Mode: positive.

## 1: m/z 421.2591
	67.055|19 C5H7+
	79.055|12 C6H7+
	81.070|24 C6H9+
	91.054|18 C7H7+
	93.070|27 C7H9+
	95.086|70 C7H11+
	105.070|18 C8H9+
	107.086|17 C8H11+
	109.102|14 C8H13+
	119.086|19 C9H11+
	121.102|16 C9H13+
	126.022|45
	130.066|14
	131.086|19 C10H11+
	133.102|15 C10H13+
	135.117|13 C10H15+
	139.076|10 C8H11O2+
	143.086|12 C11H11+
	145.102|14 C11H13+
	147.118|15 C11H15+
	157.102|16 C12H13+
	159.117|11 C12H15+
	165.091|14 C10H13O2+
	169.101|12 C13H13+
	171.117|16 C13H15+
	185.133|11 C14H17+
	199.149|18 C15H19+
	201.165|16 C15H21+
	321.221|16 C23H29O+
	339.232|100 C23H31O2+ loss of CH6O4
	340.236|26
	357.243|53 C23H33O3+ loss of CH2O2 + H2O
	358.246|16
	369.243|10
	375.253|12 C23H35O4+ loss of CH2O2
	387.253|17
What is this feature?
The ion is C24H37O6+. Likely class: Steroids and steroid derivatives. Estimated probability 1.00. Elutes at 4.4 min.

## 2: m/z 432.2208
	67.055|46
	79.055|43 C6H7+
	81.070|72
	91.054|64 C7H7+
	93.070|52 C7H9+
	95.086|65 C7H11+
	105.070|100 C8H9+
	107.086|56 C8H11+
	109.102|42 C8H13+
	117.070|66 C9H9+
	119.086|61 C9H11+
	121.102|39 C9H13+
	126.022|92 C2H8NO3S+
	129.070|45 C10H9+
	131.086|90 C10H11+
	133.102|74 C10H13+
	135.117|37 C10H15+
	143.086|61 C11H11+
	145.102|78 C11H13+
	147.117|46 C11H15+
	157.101|54 C12H13+
	159.117|99 C12H15+
	161.133|49 C12H17+
	169.102|38 C13H13+
	171.117|55 C13H15+
	173.133|64 C13H17+
	183.118|41 C14H15+
	185.133|41 C14H17+
	197.133|48 C15H17+
	199.149|84 C15H19+
	213.164|52 C16H21+
	223.148|32 C17H19+
	279.211|47
	307.206|33 C22H27O+
	397.311|45
	415.322|35
Which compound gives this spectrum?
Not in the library, but it fragments like FA 22:6 amide of taurine offset by -4.0313 = -H4. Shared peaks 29, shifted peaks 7. Formula C24H33NO4S, [M+H]+. Suggests four fewer hydrogens (two more double bonds or rings). The formula is firmer than the structure. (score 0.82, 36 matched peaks). Elutes at 4.4 min.

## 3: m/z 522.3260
	81.070|48 C6H9+
	86.097|52 C5H12N+
	93.070|32 C7H9+
	95.086|61 C7H11+
	104.107|81 C5H14NO+
	105.070|26 C8H9+
	107.086|48 C8H11+
	109.102|49 C8H13+
	119.086|29 C9H11+
	121.102|50 C9H13+
	126.022|78 C2H8NO3S+
	132.102|51 C6H14NO2+
	133.102|34 C10H13+
	135.117|48 C10H15+
	145.102|31 C11H13+
	147.117|48 C11H15+
	149.133|35 C11H17+
	159.117|46 C12H15+
	161.133|56 C12H17+
	163.148|26 C12H19+
	165.091|46 C10H13O2+
	173.133|33 C13H17+
	175.149|38 C13H19+
	184.074|100 C9H12O4+•
	187.149|28 C14H19+
	189.164|23 C14H21+
	197.082|48 C10H13O4+
	201.165|72 C15H21+
	213.164|21 C16H21+
	215.180|32 C16H23+
	337.253|24 C24H33O+
	379.300|55 C27H39O+
	380.303|22
	468.348|21
	504.314|53 C29H46NO4S+ loss of H2O
	505.318|23
Best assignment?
Formula only (level 4): ion C29H48NO5S+; adduct uncertain. Elutes at 4.5 min.

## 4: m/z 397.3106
	67.055|17 C5H7+
	69.070|12 C5H9+
	81.070|99 C6H9+
	83.086|11 C6H11+
	91.054|14 C7H7+
	93.070|32 C7H9+
	95.086|53 C7H11+
	97.101|24 C7H13+
	105.070|39 C8H9+
	107.086|42 C8H11+
	109.102|38 C8H13+
	117.070|13 C9H9+
	119.086|27 C9H11+
	121.102|28 C9H13+
	123.117|20 C9H15+
	131.086|31 C10H11+
	133.102|51 C10H13+
	135.117|21 C10H15+
	145.102|83 C11H13+
	147.117|50 C11H15+
	149.133|16 C11H17+
	157.101|19 C12H13+
	159.117|97 C12H15+
	160.120|12
	161.133|39 C12H17+
	173.133|29 C13H17+
	175.149|15 C13H19+
	185.133|15 C14H17+
	187.149|14 C14H19+
	199.149|23 C15H19+
	201.165|11 C15H21+
	213.164|25 C16H21+
	227.180|11 C17H23+
	255.211|14 C19H27+
	357.279|14 C24H37O2+ loss of C3H4
	397.310|100 precursor
What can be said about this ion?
The ion is C27H41O2+. Likely class: Steroids and steroid derivatives. Estimated probability 1.00. Elutes at 4.5 min.
Chance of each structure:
3beta,7alpha-Dihydroxy-5-cholestenoate, CC(CCCC(C)C1CCC2C3C(O)C=C4CC(O)CCC4(C)C3CCC12C)C(=O)O as [M+H-2H2O]+, p=22%
CC(CCCC(C)C1CCC2C3C=CC4=CC(O)CCC4(C)C3CCC12C)C(=O)O as [M+H-H2O]+, p=4%
3beta,4beta-dihydroxycholest-5-en-26-oate, CC(CCCC(C)C1CCC2C3CC=C4C(O)C(O)CCC4(C)C3CCC12C)C(=O)O as [M+H-2H2O]+, p=4%
not listed, p=70%

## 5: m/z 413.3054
	67.055|14 C5H7+
	81.070|36 C6H9+
	93.070|29 C7H9+
	95.086|58 C7H11+
	97.101|17
	105.070|30 C8H9+
	107.086|35 C8H11+
	109.102|36 C8H13+
	119.086|41 C9H11+
	121.102|36 C9H13+
	123.117|15
	131.086|18 C10H11+
	133.102|29 C10H13+
	135.117|26 C10H15+
	145.102|37 C11H13+
	147.117|45 C11H15+
	149.133|21 C11H17+
	157.101|19 C12H13+
	159.117|66 C12H15+
	161.133|47 C12H17+
	173.133|36 C13H17+
	175.149|19 C13H19+
	185.133|18
	187.149|19 C14H19+
	199.149|26 C15H19+
	201.165|15 C15H21+
	213.164|21 C16H21+
	215.180|16 C16H23+
	227.180|14
	241.195|15
	253.195|18
	367.300|25 C26H39O+ loss of CH2O2
	377.284|48 C27H37O+ loss of 2 H2O
	378.288|15
	395.295|100 C27H39O2+ loss of H2O
	396.298|36
Identity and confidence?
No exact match. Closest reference: Asiatic Acid, CC1CCC2(C(=O)O)CCC3(C)C(=CCC4C5(C)CC(O)C(O)C(C)(CO)C5CCC43C)C2C1C ([M+H-H2O]+ 471.3469), shifted by -58.0419 (-C3H6O). 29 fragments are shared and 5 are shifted. That gives C27H41O3+. The formula is firmer than the structure. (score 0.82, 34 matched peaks). Elutes at 4.6 min.

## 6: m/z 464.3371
	67.055|2
	69.070|3
	81.070|4 C6H9+
	83.086|3
	95.086|5 C7H11+
	97.101|2
	109.102|3
	119.050|4
	121.102|2
	123.045|4 C7H7O2+
	126.022|2
	135.118|2
	136.076|82 C8H10NO+
	137.080|7
	147.045|4 C9H7O2+
	149.097|14 C10H13O+
	165.055|51 C9H9O3+
	166.058|4
	175.112|2
	182.082|100 C9H12NO3+
	183.085|9
	189.128|14 C13H17O+
	292.300|6 C20H38N+
	310.311|4 C20H40NO+
	400.322|3
	446.329|5 C27H44NO4+ loss of H2O
Annotation?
Ion C27H46NO5+, likely [M+H]+ of C27H45NO5; structure open. Likely class: Carboxylic acids and derivatives. Estimated probability 0.98. Elutes at 5.2 min.

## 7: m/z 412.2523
	67.055|11 C5H7+
	69.070|5 C5H9+
	79.055|6 C6H7+
	81.070|16 C6H9+
	91.054|7 C7H7+
	93.070|14 C7H9+
	95.086|17 C7H11+
	105.070|11 C8H9+
	107.086|12 C8H11+
	109.102|10 C8H13+
	119.086|16 C9H11+
	121.102|20 C9H13+
	123.117|5 C9H15+
	126.023|100 C2H8NO3S+
	131.086|8 C10H11+
	133.102|16 C10H13+
	135.117|10 C10H15+
	145.102|7 C11H13+
	147.117|9 C11H15+
	149.097|19 C10H13O+
	161.133|7 C12H17+
	163.148|5 C12H19+
	171.117|7 C13H15+
	175.113|10 C12H15O+
	175.149|8 C13H19+
	185.133|7 C14H17+
	189.128|19 C13H17O+
	189.165|9 C14H21+
	203.144|5
	203.180|14 C15H23+
	245.227|9 C18H29+
	259.242|5 C19H31+
	269.227|17 C20H29+
	287.237|30 C20H31O+
	288.241|7
	412.252|18 precursor
Annotation?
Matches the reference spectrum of FA 20:4 amide of taurine: C22H37NO4S, ion [M+H]+. (N-acyl amide). Elutes at 5.2 min.

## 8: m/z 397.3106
	57.070|8 C4H9+
	60.081|9
	67.055|7 C5H7+
	69.070|6 C5H9+
	81.070|20 C6H9+
	83.086|12 C6H11+
	85.029|100 C4H5O2+
	93.070|14 C7H9+
	95.086|26 C7H11+
	97.101|6 C7H13+
	105.070|9 C8H9+
	107.086|17 C8H11+
	109.102|17 C8H13+
	119.086|37 C9H11+
	121.102|20 C9H13+
	123.117|8 C9H15+
	133.102|14 C10H13+
	135.117|22 C10H15+
	145.102|7 C11H13+
	147.117|18 C11H15+
	149.133|13 C11H17+
	159.117|11 C12H15+
	161.133|24 C12H17+
	163.148|12 C12H19+
	173.133|8 C13H17+
	175.149|14 C13H19+
	187.149|8 C14H19+
	189.165|11 C14H21+
	199.074|8
	201.165|17 C15H21+
	203.180|8 C15H23+
	215.180|19 C16H23+
	229.195|7 C17H25+
	287.201|6 C19H27O2+
	379.316|12
	397.310|34 precursor
Which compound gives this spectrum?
The ion is C27H41O2+. Estimated probability 0.91. Elutes at 5.3 min.

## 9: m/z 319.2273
	57.070|40 C4H9+
	67.055|45 C5H7+
	69.070|37 C5H9+
	71.086|52 C5H11+
	75.027|33
	79.055|51 C6H7+
	81.070|87 C6H9+
	85.101|100
	91.054|53 C7H7+
	93.070|60 C7H9+
	95.086|68 C7H11+
	99.081|35 C6H11O+
	105.070|68 C8H9+
	107.049|26 C7H7O+
	107.086|41 C8H11+
	109.102|29 C8H13+
	113.096|67
	117.070|33 C9H9+
	119.086|45 C9H11+
	121.065|29 C8H9O+
	121.102|35 C9H13+
	129.070|37 C10H9+
	131.086|55 C10H11+
	133.102|28 C10H13+
	135.117|21 C10H15+
	143.086|23 C11H11+
	145.102|30 C11H13+
	147.081|21 C10H11O+
	149.097|26 C10H13O+
	151.112|28 C10H15O+
	165.128|21 C11H17O+
	171.117|55 C13H15+
	191.144|23 C13H19O+
	217.159|67 C15H21O+
	301.217|26 C20H29O2+ loss of H2O
	319.227|28 precursor
Which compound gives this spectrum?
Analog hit: FA 20:4;O | [M+H-H2O]+ | delta +15.9949 | +O. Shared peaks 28, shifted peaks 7. Ion formula C20H31O3+. The link is tentative. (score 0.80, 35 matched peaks). Elutes at 5.3 min.

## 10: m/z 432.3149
	55.055|4
	56.050|15 C3H6N+
	67.055|11 C5H7+
	69.070|6 C5H9+
	72.081|4 C4H10N+
	79.055|9 C6H7+
	81.034|10 C5H5O+
	81.070|13 C6H9+
	83.086|5 C6H11+
	91.054|10 C7H7+
	93.070|12 C7H9+
	95.086|13 C7H11+
	104.053|58 C4H10NS+
	105.070|9 C8H9+
	107.049|7 C7H7O+
	107.086|7 C8H11+
	109.102|7 C8H13+
	117.070|5 C9H9+
	118.087|5 C5H12NO2+
	119.086|9 C9H11+
	121.102|7 C9H13+
	126.022|10 C2H8NO3S+
	131.086|8 C10H11+
	133.032|29 C5H9O2S+
	133.102|6 C10H13+
	135.117|5 C10H15+
	145.102|6 C11H13+
	149.097|4 C10H13O+
	150.059|100 C5H12NO2S+
	150.100|4
	151.062|5
	159.117|4 C12H15+
	179.038|6 C6H11O4S+
	208.044|4
	366.301|11 C22H40NO3+ loss of CH6OS
	414.304|8 C23H44NO3S+ loss of H2O
Which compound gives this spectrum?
Ion C23H46NO4S+, likely [M+H]+ of C23H45NO4S; structure open. Likely class: Carboxylic acids and derivatives. Estimated probability 0.95. Elutes at 5.3 min.

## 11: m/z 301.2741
	55.055|26 C4H7+
	57.070|100 C4H9+
	60.045|20
	67.055|30 C5H7+
	69.070|71 C5H9+
	71.086|88 C5H11+
	81.070|60 C6H9+
	83.086|69 C6H11+
	85.101|56 C6H13+
	93.070|30 C7H9+
	95.086|69 C7H11+
	97.065|29 C6H9O+
	97.101|62 C7H13+
	107.086|34 C8H11+
	109.102|49 C8H13+
	111.081|24 C7H11O+
	111.117|29 C8H15+
	115.076|12 C6H11O2+
	121.102|54 C9H13+
	123.117|26 C9H15+
	124.076|16
	125.097|25 C8H13O+
	133.102|13 C10H13+
	135.117|56 C10H15+
	139.112|31 C9H15O+
	149.133|45 C11H17+
	153.128|20 C10H17O+
	163.148|35 C12H19+
	167.143|17
	177.164|20
	180.102|80
	191.180|14
	247.242|57 C18H31+ loss of 3 H2O
	248.246|15
	265.253|42 C18H33O+ loss of 2 H2O
	284.295|17
Best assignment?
Ion C18H37O3+, likely [M+H]+ of C18H36O3; structure open. Likely class: Fatty Acyls. Estimated probability 0.98. Elutes at 5.4 min.
Chance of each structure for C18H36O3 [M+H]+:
18-hydroxyoctadecanoic acid, O=C(O)CCCCCCCCCCCCCCCCCO, p=13%
10(S)-Hydroxyoctadecanoic acid, CCCCCCCCC(O)CCCCCCCCC(=O)O, p=7%
not listed, p=80%

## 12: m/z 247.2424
	55.055|8 C4H7+
	57.070|8 C4H9+
	67.055|25 C5H7+
	69.070|18 C5H9+
	71.086|5 C5H11+
	79.055|16 C6H7+
	81.070|44 C6H9+
	83.086|12 C6H11+
	93.070|32 C7H9+
	95.086|51 C7H11+
	96.089|5
	97.101|8 C7H13+
	98.984|5
	107.086|38 C8H11+
	109.102|30 C8H13+
	110.105|3
	111.117|3 C8H15+
	121.102|62 C9H13+
	122.105|5
	123.117|15 C9H15+
	124.087|39
	133.065|8
	135.117|58 C10H15+
	136.121|6
	137.133|7 C10H17+
	149.133|41 C11H17+ loss of C7H14
	150.136|5
	151.149|7 C11H19+ loss of C7H12
	163.148|27 C12H19+ loss of C6H12
	164.152|3
	165.164|7 C12H21+ loss of C6H10
	177.164|17 C13H21+ loss of C5H10
	191.180|12 C14H23+ loss of C4H8
	205.196|4 C15H25+ loss of C3H6
	230.139|5
	247.242|100 precursor
Which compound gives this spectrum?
The ion is C18H31+. Estimated probability 1.00. Co-elutes with scan 11, which gives this ion as a fragment: possibly formed in the source. Elutes at 5.4 min.

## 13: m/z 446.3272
	57.070|2 C4H9+
	67.055|3 C5H7+
	69.070|6 C5H9+
	81.070|7 C6H9+
	83.086|4 C6H11+
	91.054|3 C7H7+
	93.070|2 C7H9+
	95.086|7 C7H11+
	97.101|3 C7H13+
	109.101|5 C8H13+
	119.050|8 C8H7O+
	121.102|3 C9H13+
	123.044|8 C7H7O2+
	123.117|3 C9H15+
	135.117|2 C10H15+
	136.076|100 C8H10NO+
	137.080|8
	147.045|6 C9H7O2+
	149.096|5 C10H13O+
	151.076|8 C9H11O2+
	162.022|6
	165.055|60 C9H9O3+
	165.091|62 C10H13O2+
	166.058|6
	166.095|14
	182.082|98 C9H12NO3+
	183.085|10
	191.107|3 C12H15O2+
	205.123|9 C13H17O2+
	206.126|3
	430.345|4
Annotation?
C27H43NO4, seen as [M+H]+: FA 18:1 amide of tyrosine. The chain is known only by its carbons and double bonds. Belongs to N-acyl amide. Elutes at 5.5 min.

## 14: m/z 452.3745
	55.055|6 C4H7+
	57.034|3
	57.070|9 C4H9+
	60.081|15 C3H10N+
	67.055|5 C5H7+
	69.070|13 C5H9+
	71.086|7 C5H11+
	81.070|12 C6H9+
	83.086|10 C6H11+
	85.029|100 C4H5O2+
	85.101|4
	86.032|4
	89.060|3
	93.070|5 C7H9+
	95.086|13 C7H11+
	97.065|3
	97.101|8 C7H13+
	101.071|3
	106.065|6 C7H8N+
	107.086|6 C8H11+
	109.102|9 C8H13+
	111.117|3
	113.000|8
	119.086|5 C9H11+
	121.102|5 C9H13+
	123.117|5 C9H15+
	133.102|4
	135.117|4 C10H15+
	144.102|4 C7H14NO2+
	147.117|3
	149.133|3
	169.026|17
	264.269|6 C18H34N+
	341.306|6 C21H41O3+
	413.305|8
	452.374|35 precursor
Annotation?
The ion is C27H50NO4+. Likely class: Fatty Acyls. Estimated probability 1.00. Elutes at 5.6 min.

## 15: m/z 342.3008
	55.055|3
	57.070|7 C4H9+
	62.061|6
	67.055|4 C5H7+
	69.070|6 C5H9+
	71.086|7 C5H11+
	72.081|33
	81.070|6 C6H9+
	83.086|3 C6H11+
	85.101|4 C6H13+
	86.060|8
	86.097|100 C5H12N+
	87.100|6
	93.070|2
	95.086|9 C7H11+
	97.101|3 C7H13+
	104.071|3
	109.102|4 C8H13+
	118.087|29
	123.117|2 C9H15+
	132.103|75 C6H14NO2+
	133.106|5
	202.085|3
	282.280|6
	283.264|5
	296.295|2 C19H38NO+ loss of CH2O2
	324.290|5
	324.327|2
	342.301|2 precursor
Annotation?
Formula C20H39NO3, ion [M+H]+. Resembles Leu-C14:0 (CCCCCCCCCCCCCC(=O)NC(CC(C)C)C(=O)O) but not peak for peak; possibly an isomer. Chain, branch and double-bond positions are not determined. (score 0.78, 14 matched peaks). Elutes at 5.6 min.

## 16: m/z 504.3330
	67.055|3
	69.070|3
	81.070|13 C6H9+
	93.070|7 C7H9+
	95.086|17 C7H11+
	97.101|3
	105.070|2
	107.086|8 C8H11+
	109.102|12 C8H13+
	119.086|3
	121.102|6 C9H13+
	123.117|9 C9H15+
	133.102|4 C10H13+
	135.117|5 C10H15+
	147.117|3
	149.133|3
	151.076|4 C9H11O2+
	151.112|5 C10H15O+
	154.063|2
	159.117|2
	161.133|2
	169.086|4 C9H13O3+
	181.086|4 C10H13O3+
	191.071|2
	195.102|4
	197.082|100 C10H13O4+
	198.085|11
	205.087|3
	211.097|2
	219.102|4
	223.097|3
	231.102|6 C14H15O3+
	235.097|4
	237.112|8 C13H17O4+
	251.128|3
	263.128|3
Which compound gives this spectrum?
The ion is C29H46NO6+. Estimated probability 0.92. Elutes at 5.6 min.

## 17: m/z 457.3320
	57.070|4 C4H9+
	67.055|5 C5H7+
	69.070|11 C5H9+
	81.070|20 C6H9+
	83.086|7 C6H11+
	85.029|6 C4H5O2+
	93.070|10 C7H9+
	95.086|21 C7H11+
	97.101|5 C7H13+
	105.070|5 C8H9+
	107.086|11 C8H11+
	109.101|19 C8H13+
	119.086|5 C9H11+
	121.102|11 C9H13+
	123.117|10 C9H15+
	133.102|5 C10H13+
	135.117|9 C10H15+
	137.133|4 C10H17+
	147.117|5 C11H15+
	149.096|7 C10H13O+
	149.133|8 C11H17+
	159.117|3
	161.133|5 C12H17+
	163.112|4 C11H15O+
	163.148|5 C12H19+
	165.091|100 C10H13O2+
	166.095|5
	175.112|4
	177.091|7 C11H13O2+
	179.071|8 C10H11O3+
	187.112|4
	191.107|7 C12H15O2+
	203.107|15 C13H15O2+
	205.123|19 C13H17O2+
	217.123|4
	441.337|4
What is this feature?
The ion is C29H45O4+. Likely class: Prenol lipids. Estimated probability 1.00. Elutes at 5.6 min.

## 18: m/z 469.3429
	57.070|3
	67.055|3
	69.070|4
	70.065|2
	71.086|3
	81.070|6 C6H9+
	83.086|2
	85.029|3
	86.097|3
	93.070|3
	95.086|7 C7H11+
	97.101|3
	105.070|2
	106.065|2
	107.086|3
	109.101|5 C8H13+
	121.102|4
	123.117|2
	130.066|6 C9H8N+
	130.087|2
	132.081|4
	135.117|3
	146.061|14 C9H8NO+
	159.092|38 C10H11N2+
	160.095|4
	165.091|3
	169.026|3
	187.087|2
	187.112|4
	188.071|100 C11H10NO2+
	189.075|11
	197.082|5
	205.098|36 C11H13N2O2+
	206.101|4
	305.303|3
	423.338|4
What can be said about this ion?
Ion C29H45N2O3+, likely [M+H]+ of C29H44N2O3; structure open. Likely class: Carboxylic acids and derivatives. Estimated probability 0.95. Elutes at 5.7 min.

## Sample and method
Organism: Mus musculus
Mass spectrometer: Q-Exactive
Material: feces
Study: assorted dataset
